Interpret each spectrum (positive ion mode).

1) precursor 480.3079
productMz 83.089 | relInt 24 / productMz 88.079 | relInt 30 / productMz 121.105 | relInt 29 / productMz 195.034 | relInt 22 / productMz 286.307 | relInt 45 / productMz 297.081 | relInt 55 / productMz 308.295 | relInt 84 | annotation C20H38NO+ / productMz 308.337 | relInt 37 / productMz 321.215 | relInt 96 / productMz 339.290 | relInt 999 | annotation C21H39O3+ / productMz 372.971 | relInt 51 / productMz 480.312 | relInt 386 | annotation C23H47NO7P+ precursor
-> Lipid: LPE 18:1 (C23H46NO7P, [M+H]+). Elutes at 3.1 min.

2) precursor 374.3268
productMz 55.058 | relInt 28 / productMz 67.056 | relInt 30 / productMz 69.072 | relInt 39 / productMz 81.072 | relInt 42 / productMz 83.087 | relInt 49 | annotation C6H11+ / productMz 93.071 | relInt 21 / productMz 95.086 | relInt 60 | annotation C7H11+ / productMz 97.102 | relInt 39 / productMz 109.102 | relInt 41 | annotation C8H13+ / productMz 121.101 | relInt 83 | annotation C9H13+ / productMz 123.116 | relInt 24 / productMz 135.116 | relInt 103 | annotation C10H15+ / productMz 149.133 | relInt 57 | annotation C11H17+ / productMz 163.147 | relInt 44 | annotation C12H19+ / productMz 247.241 | relInt 289 | annotation C18H31+ / productMz 265.252 | relInt 674 | annotation C18H33O+ / productMz 283.263 | relInt 114 | annotation C18H35O2+ / productMz 339.288 | relInt 999 | annotation C21H39O3+ / productMz 357.299 | relInt 805 | annotation C21H41O4+ / productMz 374.324 | relInt 170 | annotation C21H44NO4+ precursor
-> Lipid MG 18:1 (C21H40O4, [M+NH4]+); chains and positions are not fixed. (p = 0.91). Elutes at 3.1 min.

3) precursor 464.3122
productMz 155.010 | relInt 23 / productMz 173.021 | relInt 18 / productMz 292.299 | relInt 588 | annotation C20H38N+ / productMz 310.310 | relInt 353 | annotation C20H40NO+ / productMz 390.276 | relInt 90 | annotation C20H41NO4P+ / productMz 446.301 | relInt 320 | annotation C23H45NO5P+ / productMz 464.312 | relInt 999 | annotation C23H47NO6P+ precursor
-> Lipid LPE O-18:2 (C23H46NO6P, [M+H]+); chains and positions are not fixed. (p = 0.95). Elutes at 2.2 min.

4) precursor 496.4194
productMz 89.061 | relInt 109 / productMz 133.086 | relInt 180 / productMz 177.112 | relInt 100 / productMz 195.122 | relInt 20 / productMz 239.149 | relInt 30 / productMz 283.175 | relInt 767 | annotation C12H27O7+ / productMz 479.394 | relInt 228 | annotation C26H55O7+ / productMz 496.419 | relInt 999 | annotation C26H58NO7+ precursor
-> Ion C26H58NO7+, likely [M+NH4]+ of C26H54O7; structure open. Class: Organooxygen compounds. (p = 0.99). Elutes at 2.6 min.
Chance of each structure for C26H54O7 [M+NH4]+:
3,6,9,12,15,18-Hexaoxadotriacontan-1-ol, CCCCCCCCCCCCCCOCCOCCOCCOCCOCCOCCO, p=30%
CCCCCCCCCCCCC(C)OCCOCCOCCOCCOCCOCCO (in silico), p=7%
other, p=63%

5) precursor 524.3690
productMz 86.098 | relInt 18 / productMz 104.108 | relInt 94 | annotation C5H14NO+ / productMz 125.000 | relInt 24 | annotation C2H6O4P+ / productMz 166.062 | relInt 9 / productMz 184.073 | relInt 400 | annotation C5H15NO4P+ / productMz 258.110 | relInt 12 / productMz 341.305 | relInt 25 | annotation C21H41O3+ / productMz 447.284 | relInt 10 / productMz 506.359 | relInt 170 | annotation C26H53NO6P+ / productMz 522.697 | relInt 17 / productMz 524.368 | relInt 999 | annotation C26H55NO7P+ precursor
-> lysophosphatidylcholine; LPC 18:0; C26H54NO7P; [M+H]+. Elutes at 2.6 min.

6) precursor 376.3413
productMz 57.073 | relInt 101 / productMz 67.057 | relInt 32 / productMz 69.072 | relInt 25 / productMz 71.088 | relInt 104 / productMz 81.071 | relInt 63 / productMz 83.087 | relInt 45 / productMz 85.103 | relInt 80 / productMz 95.087 | relInt 112 / productMz 97.102 | relInt 59 / productMz 109.102 | relInt 74 | annotation C8H13+ / productMz 111.118 | relInt 35 / productMz 123.117 | relInt 69 | annotation C9H15+ / productMz 137.133 | relInt 47 | annotation C10H17+ / productMz 151.148 | relInt 23 / productMz 249.258 | relInt 65 | annotation C18H33+ / productMz 267.268 | relInt 461 | annotation C18H35O+ / productMz 285.279 | relInt 171 | annotation C18H37O2+ / productMz 340.219 | relInt 26 / productMz 341.304 | relInt 999 | annotation C21H41O3+ / productMz 359.315 | relInt 405 | annotation C21H43O4+ / productMz 376.342 | relInt 129 | annotation C21H46NO4+ precursor
-> Ion C21H46NO4+, likely [M+NH4]+ of C21H42O4; structure open. Class: Glycerolipids. (p = 0.99). Elutes at 3.8 min.

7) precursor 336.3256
productMz 55.056 | relInt 27 / productMz 67.055 | relInt 75 | annotation C5H7+ / productMz 69.071 | relInt 33 / productMz 81.071 | relInt 38 / productMz 93.071 | relInt 26 / productMz 95.087 | relInt 86 / productMz 97.105 | relInt 30 / productMz 100.075 | relInt 32 | annotation C5H10NO+ / productMz 109.100 | relInt 39 / productMz 116.969 | relInt 67 / productMz 121.101 | relInt 82 | annotation C9H13+ / productMz 123.115 | relInt 31 / productMz 133.103 | relInt 62 / productMz 135.117 | relInt 27 | annotation C10H15+ / productMz 147.116 | relInt 25 | annotation C11H15+ / productMz 156.137 | relInt 29 / productMz 191.182 | relInt 26 / productMz 195.035 | relInt 76 / productMz 195.056 | relInt 39 / productMz 205.201 | relInt 46 / productMz 226.216 | relInt 28 | annotation C14H28NO+ / productMz 237.086 | relInt 143 / productMz 254.251 | relInt 28 / productMz 287.234 | relInt 39 / productMz 301.283 | relInt 136 / productMz 319.258 | relInt 62 / productMz 319.299 | relInt 483 | annotation C22H39O+ / productMz 336.325 | relInt 999 | annotation C22H42NO+ precursor
-> Ion formula C22H42NO+; adduct and structure open. (p = 0.92). Elutes at 4.2 min.

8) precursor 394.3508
productMz 89.061 | relInt 173 / productMz 133.086 | relInt 200 / productMz 151.097 | relInt 42 | annotation C6H15O4+ / productMz 177.113 | relInt 68 / productMz 195.123 | relInt 999 | annotation C8H19O5+ / productMz 377.325 | relInt 546 | annotation C21H45O5+ / productMz 394.352 | relInt 319 | annotation C21H48NO5+ precursor
-> Ion C21H48NO5+, likely [M+NH4]+ of C21H44O5; structure open. Class: Organooxygen compounds. (p = 0.95). Elutes at 2.3 min.
Chance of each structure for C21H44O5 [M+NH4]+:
2-[2-[2-(2-tridecoxyethoxy)ethoxy]ethoxy]ethanol, CCCCCCCCCCCCCOCCOCCOCCOCCO, p=26%
2-[2-[2-[2-(11-methyldodecoxy)ethoxy]ethoxy]ethoxy]ethanol, CC(C)CCCCCCCCCCOCCOCCOCCOCCO, p=3%
other, p=71%

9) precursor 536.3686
productMz 97.104 | relInt 18 / productMz 116.970 | relInt 17 / productMz 195.033 | relInt 65 / productMz 196.036 | relInt 23 / productMz 281.054 | relInt 55 / productMz 299.063 | relInt 16 / productMz 326.959 | relInt 17 / productMz 342.085 | relInt 21 / productMz 395.350 | relInt 803 | annotation C25H47O3+ / productMz 441.128 | relInt 35 / productMz 475.309 | relInt 47 / productMz 503.103 | relInt 38 / productMz 518.360 | relInt 127 | annotation C27H53NO6P+ / productMz 519.144 | relInt 50 / productMz 536.369 | relInt 999 | annotation C27H55NO7P+ precursor
-> Fragments are those of a lysophosphatidylethanolamine. Mass fits LPE 22:1, C27H54NO7P, as [M+H]+. Elutes at 3.6 min.

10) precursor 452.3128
productMz 89.060 | relInt 23 / productMz 133.085 | relInt 33 / productMz 155.010 | relInt 16 | annotation C3H8O5P+ / productMz 239.148 | relInt 183 / productMz 280.299 | relInt 360 | annotation C19H38N+ / productMz 298.309 | relInt 172 | annotation C19H40NO+ / productMz 378.273 | relInt 45 / productMz 393.298 | relInt 10 / productMz 409.267 | relInt 31 / productMz 434.299 | relInt 148 / productMz 435.256 | relInt 16 / productMz 435.367 | relInt 67 / productMz 452.312 | relInt 999 | annotation C22H47NO6P+ precursor
-> Lipid LPE O-17:1 (C22H46NO6P, [M+H]+); chains and positions are not fixed. (p = 0.94). Elutes at 2.5 min.

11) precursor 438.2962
productMz 155.011 | relInt 21 | annotation C3H8O5P+ / productMz 239.149 | relInt 16 / productMz 266.284 | relInt 472 | annotation C18H36N+ / productMz 284.294 | relInt 229 | annotation C18H38NO+ / productMz 364.259 | relInt 57 | annotation C18H39NO4P+ / productMz 395.254 | relInt 20 / productMz 420.287 | relInt 212 | annotation C21H43NO5P+ / productMz 421.356 | relInt 10 / productMz 438.297 | relInt 999 | annotation C21H45NO6P+ precursor
-> LPE O-16:1, C21H44NO6P, [M+H]+ (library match). Class: ether lysophosphatidylethanolamine. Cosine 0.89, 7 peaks. Elutes at 2.1 min.

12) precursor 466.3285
productMz 155.010 | relInt 41 | annotation C3H8O5P+ / productMz 294.315 | relInt 856 | annotation C20H40N+ / productMz 312.327 | relInt 457 | annotation C20H42NO+ / productMz 392.292 | relInt 114 | annotation C20H43NO4P+ / productMz 423.285 | relInt 43 | annotation C21H44O6P+ / productMz 448.319 | relInt 374 | annotation C23H47NO5P+ / productMz 466.328 | relInt 999 | annotation C23H49NO6P+ precursor
-> Ion C23H49NO6P+, likely [M+H]+ of C23H48NO6P; structure open. Class: Glycerophospholipids. (p = 0.98). Elutes at 3.0 min.

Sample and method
Species: Mus musculus
Strain: BTBR
Method: QTOF positive mode
Genotype: wild type
Time: 36 weeks of age
Treatment: high-fat diet (54% kcal lard)
Material: sciatic nerve
Data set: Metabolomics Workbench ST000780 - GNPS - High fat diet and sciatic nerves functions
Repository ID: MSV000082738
